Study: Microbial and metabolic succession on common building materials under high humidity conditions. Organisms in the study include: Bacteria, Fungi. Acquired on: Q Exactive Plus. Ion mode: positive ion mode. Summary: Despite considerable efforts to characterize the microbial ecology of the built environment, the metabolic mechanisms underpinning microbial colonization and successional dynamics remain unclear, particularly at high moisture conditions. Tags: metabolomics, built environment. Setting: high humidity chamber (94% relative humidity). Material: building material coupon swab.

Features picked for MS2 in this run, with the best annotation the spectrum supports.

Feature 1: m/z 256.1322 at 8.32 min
91.0545 (25, C7H7+), 105.0336 (100, C7H5O+), 117.0698 (51, C9H9+), 134.0964 (15, C9H12N+), 149.1321 (15), 163.0747 (18), 237.1850 (8), 238.1220 (14, C16H16NO+ loss of H2O)
Result: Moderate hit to N-Benzoyl-L-phenylalaninol, O=C(NC(CO)Cc1ccccc1)c1ccccc1; C16H17NO2 as [M+H]+. The formula is firmer than the structure.

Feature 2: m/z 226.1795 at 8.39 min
81.0704 (45, C6H9+), 95.0859 (34, C7H11+), 99.9695 (45), 107.0857 (29, C8H11+), 114.0914 (47, C6H12NO+), 117.9797 (49), 121.1011 (34, C9H13+), 132.0441 (30), 133.0475 (30), 143.9586 (43), 163.1477 (43, C12H19+ loss of CH5NO2), 180.1743 (100, C12H22N+ loss of CH2O2), 208.1684 (31), 226.1796 (60, C13H24NO2+ precursor)
Result: Ion formula C13H24NO2+; adduct and structure open. Confidence 0.93.

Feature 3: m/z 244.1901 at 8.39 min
81.0703 (14, C6H9+), 83.0860 (7, C6H11+), 95.0858 (12, C7H11+), 107.0856 (9, C8H11+), 121.1013 (10, C9H13+), 141.0912 (7, C8H13O2+), 163.1478 (30, C12H19+ loss of CH7NO3), 173.1315 (10), 180.1741 (61, C12H22N+ loss of CH2O2 + H2O), 181.1589 (12, C12H21O+ loss of CH5NO2), 198.1850 (11, C12H24NO+ loss of CH2O2), 208.1689 (35, C13H22NO+ loss of 2 H2O), 226.1795 (100, C13H24NO2+ loss of H2O), 227.1826 (8)
Result: Likely formula C13H25NO3 ([M+H]+, ion C13H26NO3+). Class: Fatty Acyls. Confidence 0.98.
Candidates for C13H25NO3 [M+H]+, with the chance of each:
21% 13-amino-13-oxotridecanoic acid, NC(=O)CCCCCCCCCCCC(=O)O (in silico)
79% none of these

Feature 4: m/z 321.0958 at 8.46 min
243.0645 (29, C14H11O4+ loss of C2H6O3), 244.0686 (4), 257.0794 (4), 271.0592 (100, C15H11O5+ loss of CH6O2), 272.0630 (11), 288.0619 (36, C15H12O6+•), 303.0853 (44, C16H15O6+ loss of H2O), 304.0884 (6)
Result: Likely formula C16H16O7 ([M+H]+, ion C16H17O7+). Confidence 0.83.

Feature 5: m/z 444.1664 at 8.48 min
171.0911 (58, C11H11N2+), 172.0949 (4), 199.0860 (100, C12H11N2O+), 200.0898 (7), 228.0760 (31, C12H10N3O2+), 240.0756 (5, C13H10N3O2+)
Result: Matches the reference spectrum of BRD-K35234321-001-01-9. Formula C24H21N5O4, ion [M+H]+, structure CC1C(=O)N2c3ccccc3C3(O)CC4C(=O)NC(C)(c5nc6ccccc6c(=O)n54)N1C23.

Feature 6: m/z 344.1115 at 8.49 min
230.0804 (36, C13H12NO3+), 231.0643 (100, C13H11O4+), 232.0676 (10)
Result: Likely formula C18H17NO6 ([M+H]+, ion C18H18NO6+). Class: Pyrans. Confidence 0.93.
Candidates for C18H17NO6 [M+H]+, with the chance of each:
52% Pestalamide A, CC(CC(=O)NC(=O)c1coc(Cc2ccccc2)cc1=O)C(=O)O
3% CC(CC(=O)O)C(=O)NC(=O)c1coc(Cc2ccccc2)cc1=O (in silico)
45% none of these

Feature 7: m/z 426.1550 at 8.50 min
171.0910 (47, C11H11N2+), 199.0859 (100, C12H11N2O+), 200.0894 (10), 228.0758 (28, C12H10N3O2+), 240.0765 (5, C13H10N3O2+)
Result: Ion formula C24H20N5O3+; adduct and structure open. Class: Diazanaphthalenes. Confidence 1.00.

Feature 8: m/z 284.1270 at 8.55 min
105.0336 (100, C7H5O+), 106.0368 (5), 134.0962 (68, C9H12N+), 135.0995 (5), 203.1427 (5)
Result: Likely formula C17H17NO3 ([M+H]+, ion C17H18NO3+). Confidence 0.99.

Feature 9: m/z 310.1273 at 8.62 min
179.0331 (13, C9H7O4+), 223.0228 (21, C10H7O6+ loss of C5H13N), 265.0696 (100, C13H13O6+ loss of C2H7N), 266.0729 (10)
Result: Ion formula C15H20NO6+; adduct and structure open. Confidence 0.99.

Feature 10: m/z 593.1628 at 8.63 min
290.0774 (45, C15H14O6+•), 449.1227 (19, C25H21O8+), 451.1019 (53, C24H19O9+), 467.1332 (16, C25H23O9+), 473.1244 (24, C27H21O8+), 477.0742 (53), 491.1317 (31, C27H23O9+), 493.1108 (65, C26H21O10+), 515.1306 (29), 517.1115 (94, C28H21O10+ loss of C3H8O2), 518.1172 (18), 533.1422 (42, C29H25O10+ loss of C2H4O2), 535.1220 (100, C28H23O11+ loss of C3H6O), 536.1255 (17)
Result: Likely formula C31H28O12 ([M+H]+, ion C31H29O12+). Confidence 0.99.
Candidates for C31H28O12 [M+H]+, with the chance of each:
43% aurasperone C, COc1cc(OC)c2c(O)c3c(c(-c4c(O)cc5cc6c(c(O)c5c4OC)C(=O)CC(C)(O)O6)c2c1)OC(C)(O)CC3=O
57% none of these

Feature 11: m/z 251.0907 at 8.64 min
59.0499 (27, C3H7O+), 98.9850 (8), 101.0596 (5, C5H9O2+), 149.0230 (73, C8H5O3+), 181.0861 (8, C10H13O3+ loss of C3H2O2), 205.0855 (100, C12H13O3+ loss of CH2O2), 206.0899 (5), 251.0904 (66, C13H15O5+ precursor)
Result: Likely formula C13H14O5 ([M+H]+, ion C13H15O5+). Confidence 0.89.

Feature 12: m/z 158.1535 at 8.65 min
57.0704 (2, C4H9+), 88.0761 (2, C4H10NO+ loss of C5H10), 95.0855 (2, C7H11+ loss of C2H9NO), 102.0915 (24, C5H12NO+ loss of C4H8), 117.9598 (4), 158.1536 (100, C9H20NO+ precursor)
Result: Likely formula C9H19NO ([M+H]+, ion C9H20NO+). Confidence 0.94.

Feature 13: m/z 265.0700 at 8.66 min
55.0186 (5, C3H3O+), 59.0496 (7, C3H7O+), 89.0604 (6), 101.0597 (8, C5H9O2+), 151.1119 (6), 177.0910 (10, C11H13O2+ loss of C2O4), 179.0333 (100, C9H7O4+ loss of C4H6O2), 180.0363 (6), 223.0238 (96, C10H7O6+ loss of C3H6), 265.0703 (27, C13H13O6+ precursor)
Result: Level 4: C13H13O6+. Possibly an in-source product of 9.

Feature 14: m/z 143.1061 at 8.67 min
55.0549 (63, C4H7+ loss of C4H8O2), 69.0451 (35), 69.0703 (24, C5H9+ loss of C3H6O2), 71.0497 (44, C4H7O+ loss of C4H8O), 79.0181 (37), 83.0858 (69, C6H11+ loss of C2H4O2), 85.0651 (48, C5H9O+ loss of C3H6O), 97.0650 (16, C6H9O+ loss of C2H6O), 97.1013 (100, C7H13+ loss of CH2O2), 107.0856 (43, C8H11+ loss of 2 H2O), 125.0231 (57), 125.0597 (25), 125.0960 (42, C8H13O+ loss of H2O), 143.1063 (41, C8H15O2+ precursor)
Result: Likely formula C8H14O2 ([M+H]+, ion C8H15O2+). Confidence 0.92.
Candidates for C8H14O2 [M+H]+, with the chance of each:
24% Cyclohexyl acetate, CC(=O)OC1CCCCC1
8% hex-2-enyl acetate, CCCC=CCOC(C)=O
7% Cyclohexylacetic acid, O=C(O)CC1CCCCC1
5% CCCC1CCCC(=O)O1
4% gamma-Octanolactone, CCCCC1CCC(=O)O1
52% none of these

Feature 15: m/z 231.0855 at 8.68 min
81.0703 (16, C6H9+), 83.0497 (21, C5H7O+), 83.0861 (13, C6H11+), 95.0857 (30, C7H11+), 101.0599 (70, C5H9O2+), 109.1012 (27, C8H13+), 111.0441 (90, C6H7O2+), 113.9390 (13), 129.0541 (100, C6H9O3+), 133.0493 (13, C5H9O4+ loss of C5H6O2), 147.0648 (18, C6H11O4+ loss of C4H4O2), 149.1325 (15), 157.0494 (22, C7H9O4+ loss of C3H6O2), 176.0412 (13)
Result: Ion formula C10H15O6+; adduct and structure open. Confidence 0.98.

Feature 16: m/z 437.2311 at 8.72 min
81.0706 (5, C6H9+), 95.0859 (6, C7H11+), 108.0446 (5), 119.0856 (7, C9H11+), 135.0805 (8, C9H11O+), 145.1010 (17, C11H13+), 149.0236 (6, C8H5O3+), 153.0543 (100, C8H9O3+), 159.1171 (14, C12H15+), 161.0961 (7, C11H13O+), 225.1265 (5, C16H17O+), 249.1648 (8, C19H21+), 267.1749 (19, C19H23O+), 339.2881 (8)
Result: Ion formula C27H33O5+; adduct and structure open. Confidence 0.95.
Candidates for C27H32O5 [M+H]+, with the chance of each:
13% CC1=CC(=O)CC2OC3C=C(C)C4(Cc5c(c(C)c(C)oc5=O)O4)C4(C)CCC1C2(C)C34
7% Brevione G, CC1=CC(=O)C=CC2(C)C1CCC1(C)C2C(O)C=C(C)C12Cc1c(c(C)c(C)oc1=O)O2
80% none of these

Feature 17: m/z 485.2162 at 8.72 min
72.9207 (4), 135.0441 (18, C8H7O2+), 231.0647 (100, C13H11O4+), 232.0696 (4), 255.1378 (8, C17H19O2+), 395.1538 (5), 403.1881 (5), 431.1876 (7, C27H27O5+ loss of 3 H2O), 449.1949 (19, C27H29O6+ loss of 2 H2O), 455.7401 (4)
Result: Likely formula C27H32O8 ([M+H]+, ion C27H33O8+). Confidence 0.95.
Candidates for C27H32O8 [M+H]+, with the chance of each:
16% Arisugacin O, COc1ccc(-c2cc3c(c(=O)o2)CC2(O)C(C)(CCC4(O)C(C)(C)C(O)CC(=O)C24C)O3)cc1
7% Isoterreulactone A, COc1ccc(-c2cc3c(c(=O)o2)CC2(O)C(C)(CCC4(O)C(C)(C)OC(=O)CCC42C)O3)cc1
3% COc1ccc(-c2cc3c(c(=O)o2)CC2C(C)(CCC4(O)C(C)(C)OC(=O)C(O)CC24C)O3)cc1
74% none of these

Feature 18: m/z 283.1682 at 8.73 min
55.0185 (14, C3H3O+), 97.0650 (19, C6H9O+), 105.0337 (5, C7H5O+), 107.0492 (100, C7H7O+), 108.0528 (4), 133.0645 (7, C9H9O+), 134.0964 (5), 142.0495 (7), 147.0804 (6, C10H11O+), 170.0444 (8), 189.1272 (7, C13H17O+ loss of C6H6O)
Result: Ion formula C19H23O2+; adduct and structure open. Confidence 1.00.

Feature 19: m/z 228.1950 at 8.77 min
67.0548 (39, C5H7+), 81.0703 (44, C6H9+), 83.0860 (39, C6H11+), 95.0858 (100, C7H11+), 97.1015 (24, C7H13+), 109.1012 (73, C8H13+), 114.0911 (19, C6H12NO+), 119.0852 (23, C9H11+), 119.9750 (20), 133.1005 (26, C10H13+ loss of C3H13NO2), 151.0388 (16), 163.9395 (60), 175.1476 (65, C13H19+ loss of 2 H2O + NH3), 193.1586 (19, C13H21O+ loss of H2O + NH3)
Result: Ion formula C13H26NO2+; adduct and structure open. Class: Fatty Acyls. Confidence 1.00.

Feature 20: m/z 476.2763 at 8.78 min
67.0548 (20, C5H7+), 79.0546 (12, C6H7+), 81.0703 (29, C6H9+), 93.0701 (14, C7H9+), 95.0857 (26, C7H11+), 107.0855 (9, C8H11+), 109.1012 (15, C8H13+), 121.1011 (11, C9H13+), 123.1166 (5, C9H15+), 133.1008 (5, C10H13+), 135.1166 (8, C10H15+), 149.1321 (5, C11H17+), 335.2560 (100), 336.2594 (14)
Result: lysophosphatidylethanolamine; LPE 18:3; C23H42NO7P; [M+H]+.

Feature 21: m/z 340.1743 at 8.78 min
175.1120 (6, C12H15O+), 189.1269 (12, C13H17O+), 203.1064 (9, C13H15O2+), 207.1369 (28, C13H19O2+), 217.1219 (42, C14H17O2+), 219.1369 (7, C14H19O2+), 235.1319 (54, C14H19O3+), 245.1174 (8, C15H17O3+ loss of C2H9NO3), 253.1436 (7, C14H21O4+ loss of C3H5NO2), 263.1270 (100, C15H19O4+ loss of C2H7NO2), 264.1300 (13), 281.1382 (37, C15H21O5+ loss of C2H5NO), 322.2484 (9), 323.1474 (23, C17H23O6+ loss of NH3)
Result: Likely formula C17H22O6 ([M+NH4]+, ion C17H26NO6+). Confidence 0.99.

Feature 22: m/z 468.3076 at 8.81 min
86.0969 (11, C5H12N+), 104.1072 (65, C5H14NO+), 184.0731 (100, C5H15NO4P+), 185.0764 (4)
Result: Level 3: LPC 14:0 | C22H46NO7P | [M+H]+. Branching and the place of the chain on the backbone are not determined.

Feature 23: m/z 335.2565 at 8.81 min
57.0342 (12, C3H5O+), 67.0550 (95, C5H7+), 69.0705 (15, C5H9+), 79.0548 (63, C6H7+), 81.0704 (100, C6H9+), 91.0546 (16, C7H7+), 93.0699 (66, C7H9+), 95.0859 (97, C7H11+), 107.0857 (46, C8H11+), 109.1014 (37, C8H13+), 121.1015 (26, C9H13+), 135.1167 (23, C10H15+), 149.0235 (29), 335.2584 (25, C21H35O3+ precursor)
Result: Ion formula C21H35O3+; adduct and structure open. Possibly formed in the source. Confidence 1.00. May be an in-source fragment of 20.

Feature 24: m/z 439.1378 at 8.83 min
153.0542 (6, C8H9O3+), 365.1006 (6, C21H17O6+ loss of C3H6O2), 367.1173 (3, C21H19O6+ loss of C3H4O2), 383.1110 (11, C21H19O7+ loss of C3H4O), 397.1276 (61, C22H21O7+ loss of C2H2O), 398.1309 (12), 407.1108 (5, C23H19O7+ loss of CH4O), 439.1385 (100, C24H23O8+ precursor)
Result: Ion formula C24H23O8+; adduct and structure open. Class: Coumarins and derivatives. Confidence 1.00.

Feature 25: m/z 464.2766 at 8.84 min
67.0548 (6, C5H7+), 69.0703 (6, C5H9+), 81.0702 (14, C6H9+), 95.0858 (16, C7H11+), 107.0860 (4, C8H11+), 109.1013 (5, C8H13+), 191.0335 (16, C10H7O4+), 249.2217 (5, C17H29O+), 323.2565 (100, C20H35O3+), 324.2603 (13)
Result: lysophosphatidylethanolamine; LPE 17:2; C22H42NO7P; [M+H]+.

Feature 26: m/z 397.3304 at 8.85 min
57.0706 (56), 67.0549 (63, C5H7+), 69.0705 (26), 81.0705 (100, C6H9+), 93.0703 (39, C7H9+), 95.0859 (94, C7H11+), 107.0857 (37, C8H11+), 109.1014 (52, C8H13+), 121.1012 (76, C9H13+), 123.1171 (27, C9H15+), 135.1167 (45, C10H15+), 149.1324 (39, C11H17+), 361.3096 (77, C24H41O2+ loss of 2 H2O), 379.3199 (31, C24H43O3+ loss of H2O)
Result: Level 3: related to FA 20:2, with +C4H8O2 (+88.0524 Da). Likely C24H44O4, observed as [M+H]+. The link is tentative.

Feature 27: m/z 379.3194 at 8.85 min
57.0706 (45), 67.0548 (54, C5H7+), 69.0704 (30), 81.0704 (93, C6H9+), 93.0703 (53, C7H9+), 95.0858 (99, C7H11+), 105.0703 (35, C8H9+), 107.0856 (61, C8H11+), 109.1014 (51, C8H13+), 121.1011 (76, C9H13+), 135.1170 (44, C10H15+), 149.1324 (50, C11H17+), 361.3093 (100, C24H41O2+ loss of H2O), 379.3210 (35, C24H43O3+ precursor)
Result: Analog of FA 20:2; mass difference +70.0419, +C4H6O. Formula C24H42O3, [M+H]+. The link is tentative. May be an in-source fragment of 26.

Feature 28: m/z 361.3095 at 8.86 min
67.0548 (50, C5H7+), 79.0546 (39, C6H7+), 81.0704 (68, C6H9+), 93.0702 (72, C7H9+), 95.0858 (79, C7H11+), 105.0699 (30, C8H9+), 107.0857 (68, C8H11+), 109.1011 (45, C8H13+), 119.0855 (24, C9H11+), 121.1011 (90, C9H13+), 135.1166 (58, C10H15+), 149.1324 (30, C11H17+), 343.2986 (32, C24H39O+ loss of H2O), 361.3086 (100, C24H41O2+ precursor)
Result: Ion formula C24H41O2+; adduct and structure open. Confidence 1.00. Co-elutes with 26, which gives this ion as a fragment: possibly formed in the source.

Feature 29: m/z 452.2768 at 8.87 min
67.0547 (12, C5H7+), 69.0704 (11, C5H9+), 81.0702 (12, C6H9+), 83.0858 (5, C6H11+), 95.0858 (16, C7H11+), 97.1016 (8, C7H13+), 109.1015 (4, C8H13+), 121.1009 (16, C9H13+), 135.1168 (14, C10H15+), 153.0546 (5, C8H9O3+), 311.2567 (100, C19H35O3+), 312.2596 (18), 362.3124 (5)
Result: Lipid: LPE 16:1 (C21H42NO7P, [M+H]+).

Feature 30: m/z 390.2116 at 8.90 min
75.0268 (6), 83.0497 (5, C5H7O+), 111.0442 (26, C6H7O2+), 114.0914 (22), 117.0736 (5), 129.0546 (5, C6H9O3+), 149.0230 (100, C8H5O3+), 169.0867 (10, C9H13O3+), 187.0963 (91, C9H15O4+), 188.0999 (4), 227.1293 (11), 245.1387 (10, C12H21O5+), 373.1828 (30), 374.1906 (9)
Result: Ion formula C18H32NO8+; adduct and structure open. Confidence 0.97.

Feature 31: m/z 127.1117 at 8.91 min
67.0548 (27, C5H7+ loss of C3H8O), 69.0339 (13, C4H5O+ loss of C4H10), 69.0706 (11, C5H9+ loss of C3H6O), 71.0496 (9, C4H7O+ loss of C4H8), 79.0548 (27, C6H7+ loss of C2H8O), 81.0341 (12), 81.0704 (100, C6H9+ loss of C2H6O), 82.0655 (42), 83.0862 (12, C6H11+ loss of C2H4O), 85.0651 (11, C5H9O+ loss of C3H6), 109.0285 (31), 109.0650 (51), 109.1013 (95, C8H13+ loss of H2O), 127.1118 (7, C8H15O+ precursor)
Result: Likely formula C8H14O ([M+H]+, ion C8H15O+). Confidence 0.91.

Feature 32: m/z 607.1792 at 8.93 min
220.0725 (26, C12H12O4+•), 246.0515 (20, C13H10O5+•), 304.0933 (97, C16H16O6+•), 463.1393 (29, C26H23O8+), 465.1182 (43, C25H21O9+), 481.1476 (15, C26H25O9+), 489.1170 (21, C27H21O9+), 491.0912 (40), 505.1483 (100, C28H25O9+), 506.1525 (15), 507.1276 (58, C27H23O10+), 531.1274 (39, C29H23O10+ loss of C3H8O2), 547.1586 (20, C30H27O10+ loss of C2H4O2), 549.1373 (75, C29H25O11+ loss of C3H6O)
Result: Ion formula C32H31O12+; adduct and structure open. Class: Naphthopyrans. Confidence 0.98.

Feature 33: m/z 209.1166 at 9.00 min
59.0497 (7, C3H7O+), 73.0653 (5, C4H9O+), 153.0536 (11), 168.0776 (100, C9H12O3+•), 169.0820 (6), 194.0931 (17, C11H14O3+•), 209.1158 (11, C12H17O3+ precursor)
Result: Likely formula C12H16O3 ([M+H]+, ion C12H17O3+). Class: Phenol ethers. Confidence 0.96.
Candidates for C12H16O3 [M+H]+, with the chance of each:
50% Elemicin, C=CCc1cc(OC)c(OC)c(OC)c1
22% gamma-Asarone, C=CCc1cc(OC)c(OC)cc1OC
28% none of these
